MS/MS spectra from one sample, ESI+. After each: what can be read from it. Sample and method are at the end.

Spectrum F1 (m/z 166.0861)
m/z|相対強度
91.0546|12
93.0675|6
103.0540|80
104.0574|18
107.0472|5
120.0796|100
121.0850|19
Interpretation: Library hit: Phenylalanine; C9H11NO2; [M+H]+; NC(Cc1ccccc1)C(=O)O. Observed at 1.2 min.
Peaks:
  120.0796 = C8H10N+ phenylalanine immonium
  107.0472 = C7H7O+ (loss of C2H5NO)
  103.0540 = C8H7+ (loss of CH5NO2)
  91.0546 = C7H7+ benzyl/tropylium

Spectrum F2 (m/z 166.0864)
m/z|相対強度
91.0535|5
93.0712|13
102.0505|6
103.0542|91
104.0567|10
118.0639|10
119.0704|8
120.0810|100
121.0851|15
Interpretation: Phenylalanine, NC(Cc1ccccc1)C(=O)O; C9H11NO2, [M+H]+. No standard was run. Observed at 1.3 min.
Chance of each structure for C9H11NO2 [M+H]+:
  92% Phenylalanine, NC(Cc1ccccc1)C(=O)O
  8% none of these
Peaks:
  120.0810 = C8H10N+ phenylalanine immonium
  118.0639 = C8H8N+ (loss of CH4O2)
  103.0542 = C8H7+ (loss of CH5NO2)
  93.0712 = C7H9+ (piece *Cc1ccccc1)
  91.0535 = C7H7+ benzyl/tropylium

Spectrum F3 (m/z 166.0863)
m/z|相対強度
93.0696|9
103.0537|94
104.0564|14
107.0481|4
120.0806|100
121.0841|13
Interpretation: Neutral formula C9H11NO2 ([M+H]+); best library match Phenylalanine, SMILES NC(Cc1ccccc1)C(=O)O. Observed at 1.4 min.
Peaks:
  120.0806 = C8H10N+ phenylalanine immonium
  107.0481 = C7H7O+ (loss of C2H5NO)
  103.0537 = C8H7+ (loss of CH5NO2)
  93.0696 = C7H9+ (piece *Cc1ccccc1)

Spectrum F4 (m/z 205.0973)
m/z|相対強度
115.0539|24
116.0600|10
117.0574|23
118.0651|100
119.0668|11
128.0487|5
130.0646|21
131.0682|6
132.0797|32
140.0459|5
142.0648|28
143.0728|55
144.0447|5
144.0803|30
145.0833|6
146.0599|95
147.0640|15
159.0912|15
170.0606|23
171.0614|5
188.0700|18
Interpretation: Neutral formula C11H12N2O2 ([M+H]+); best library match Tryptophan, SMILES NC(Cc1c[nH]c2ccccc12)C(=O)O. Observed at 2.8 min.
Peaks:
  188.0700 = C11H10NO2+ (loss of NH3)
  170.0606 = C11H8NO+ (loss of H2O + NH3)
  159.0912 = C10H11N2+ tryptophan immonium
  146.0599 = C9H8NO+ (loss of C2H5NO)
  144.0803 = C10H10N+ (loss of CH3NO2)
  142.0648 = C10H8N+ (loss of CH5NO2)
  132.0797 = C9H10N+ (piece *Cc1c[nH]c2ccccc12)
  130.0646 = C9H8N+ indolylmethyl (quinolinium)
  118.0651 = C8H8N+ (piece *c1c[nH]c2ccccc12)
  115.0539 = C9H7+ (loss of C2H6N2O2)

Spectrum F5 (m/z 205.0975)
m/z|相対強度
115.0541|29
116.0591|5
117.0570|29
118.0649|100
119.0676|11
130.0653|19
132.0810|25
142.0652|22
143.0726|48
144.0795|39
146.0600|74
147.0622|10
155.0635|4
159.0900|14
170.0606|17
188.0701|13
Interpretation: [M+H]+, C11H12N2O2, c1ccc2c(CC(N)C(=O)O)c[nH]c2c1, Tryptophan [level 2]. Observed at 2.8 min.
Peaks:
  188.0701 = C11H10NO2+ (loss of NH3)
  170.0606 = C11H8NO+ (loss of H2O + NH3)
  159.0900 = C10H11N2+ tryptophan immonium
  146.0600 = C9H8NO+ (loss of C2H5NO)
  144.0795 = C10H10N+ (loss of CH3NO2)
  142.0652 = C10H8N+ (loss of CH5NO2)
  132.0810 = C9H10N+ (piece *Cc1c[nH]c2ccccc12)
  130.0653 = C9H8N+ indolylmethyl (quinolinium)
  118.0649 = C8H8N+ (piece *c1c[nH]c2ccccc12)
  115.0541 = C9H7+ (loss of C2H6N2O2)

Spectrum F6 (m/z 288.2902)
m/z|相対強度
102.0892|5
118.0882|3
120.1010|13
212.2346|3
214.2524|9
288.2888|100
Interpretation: Ion C17H38NO2+, likely [M]+ of C17H38NO2; structure open. Likely class: Organonitrogen compounds. Observed at 6.4 min.
Chance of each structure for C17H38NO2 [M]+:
  49% 2,3-dihydroxypropyl-dodecyl-dimethylazanium, CCCCCCCCCCCC[N+](C)(C)CC(O)CO
  51% none of these
Peaks:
  288.2888 = C17H38NO2+ precursor
  214.2524 = C14H32N+ (loss of C3H6O2)
  120.1010 = C5H14NO2+ (loss of C12H24)

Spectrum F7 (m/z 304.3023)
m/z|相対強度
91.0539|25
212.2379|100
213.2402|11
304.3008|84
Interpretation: Benzododecinium, CCCCCCCCCCCC[N+](C)(C)Cc1ccccc1 or a close isomer (C21H38N, [M]+). Observed at 7.7 min.
Chance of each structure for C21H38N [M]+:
  97% Benzododecinium, CCCCCCCCCCCC[N+](C)(C)Cc1ccccc1
  3% none of these
Peaks:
  304.3008 = C21H38N+ precursor
  212.2379 = C14H30N+ (loss of C7H8)
  91.0539 = C7H7+

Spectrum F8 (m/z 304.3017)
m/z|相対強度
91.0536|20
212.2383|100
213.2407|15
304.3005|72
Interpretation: Benzododecinium, CCCCCCCCCCCC[N+](C)(C)Cc1ccccc1 or a close isomer (C21H38N, [M]+). Observed at 7.7 min.
Chance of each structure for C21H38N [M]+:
  97% Benzododecinium, CCCCCCCCCCCC[N+](C)(C)Cc1ccccc1
  3% none of these
Peaks:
  304.3005 = C21H38N+ precursor
  212.2383 = C14H30N+ (loss of C7H8)
  91.0536 = C7H7+

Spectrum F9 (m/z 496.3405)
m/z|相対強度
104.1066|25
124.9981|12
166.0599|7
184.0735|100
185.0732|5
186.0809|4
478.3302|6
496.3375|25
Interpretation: Fragments are those of a lysophosphatidylcholine. Mass fits LPC 16:0, C24H50NO7P, as [M+H]+. Observed at 7.9 min.
Peaks:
  496.3375 = C24H51NO7P+ precursor
  478.3302 = C24H49NO6P+ (loss of H2O)
  124.9981 = C2H6O4P+
  104.1066 = C5H14NO+

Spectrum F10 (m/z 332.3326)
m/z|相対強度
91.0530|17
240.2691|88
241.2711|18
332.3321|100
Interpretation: Benzyl-dimethyl-tetradecylammonium, CCCCCCCCCCCCCC[N+](C)(C)Cc1ccccc1 or a close isomer (C23H42N, [M]+). Observed at 8.4 min.
Chance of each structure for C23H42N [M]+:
  97% Benzyl-dimethyl-tetradecylammonium, CCCCCCCCCCCCCC[N+](C)(C)Cc1ccccc1
  3% none of these
Peaks:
  332.3321 = C23H42N+ precursor
  240.2691 = C16H34N+ (loss of C7H8)
  91.0530 = C7H7+

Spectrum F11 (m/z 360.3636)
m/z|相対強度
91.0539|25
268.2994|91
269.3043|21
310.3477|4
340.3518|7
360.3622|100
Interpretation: Cetalkonium, CCCCCCCCCCCCCCCC[N+](C)(C)Cc1ccccc1 or a close isomer (C25H46N, [M]+). Observed at 9.2 min.
Chance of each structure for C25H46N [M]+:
  97% Cetalkonium, CCCCCCCCCCCCCCCC[N+](C)(C)Cc1ccccc1
  3% none of these
Peaks:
  360.3622 = C25H46N+ precursor
  310.3477 = C21H44N+ (loss of C4H2)
  268.2994 = C18H38N+ (loss of C7H8)
  91.0539 = C7H7+

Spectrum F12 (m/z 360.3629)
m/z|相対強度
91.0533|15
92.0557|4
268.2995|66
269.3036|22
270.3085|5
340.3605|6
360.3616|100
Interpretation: Cetalkonium, CCCCCCCCCCCCCCCC[N+](C)(C)Cc1ccccc1 or a close isomer (C25H46N, [M]+). Likely class: Benzene and substituted derivatives. Observed at 9.2 min.
Chance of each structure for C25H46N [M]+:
  97% Cetalkonium, CCCCCCCCCCCCCCCC[N+](C)(C)Cc1ccccc1
  3% none of these
Peaks:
  360.3616 = C25H46N+ precursor
  268.2995 = C18H38N+ (loss of C7H8)
  91.0533 = C7H7+

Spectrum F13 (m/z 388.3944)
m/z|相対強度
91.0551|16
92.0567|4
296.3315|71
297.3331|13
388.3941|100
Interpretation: N-Benzyldimethylstearyl ammonium, CCCCCCCCCCCCCCCCCC[N+](C)(C)Cc1ccccc1 or a close isomer (C27H50N, [M]+). Likely class: Benzene and substituted derivatives. Observed at 9.9 min.
Chance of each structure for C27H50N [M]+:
  95% N-Benzyldimethylstearyl ammonium, CCCCCCCCCCCCCCCCCC[N+](C)(C)Cc1ccccc1
  5% none of these
Peaks:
  388.3941 = C27H50N+ precursor
  296.3315 = C20H42N+ (loss of C7H8)
  91.0551 = C7H7+

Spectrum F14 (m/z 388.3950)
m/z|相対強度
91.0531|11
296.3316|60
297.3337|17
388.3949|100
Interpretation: N-Benzyldimethylstearyl ammonium, CCCCCCCCCCCCCCCCCC[N+](C)(C)Cc1ccccc1 or a close isomer (C27H50N, [M]+). Observed at 10.0 min.
Chance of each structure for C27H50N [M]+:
  94% N-Benzyldimethylstearyl ammonium, CCCCCCCCCCCCCCCCCC[N+](C)(C)Cc1ccccc1
  6% none of these
Peaks:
  388.3949 = C27H50N+ precursor
  296.3316 = C20H42N+ (loss of C7H8)
  91.0531 = C7H7+

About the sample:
Species named by the depositors: Homo sapiens
MS platform: maXis
Health: no asthma
Material: child mattress dust
Dataset: Mattress Dust
Repository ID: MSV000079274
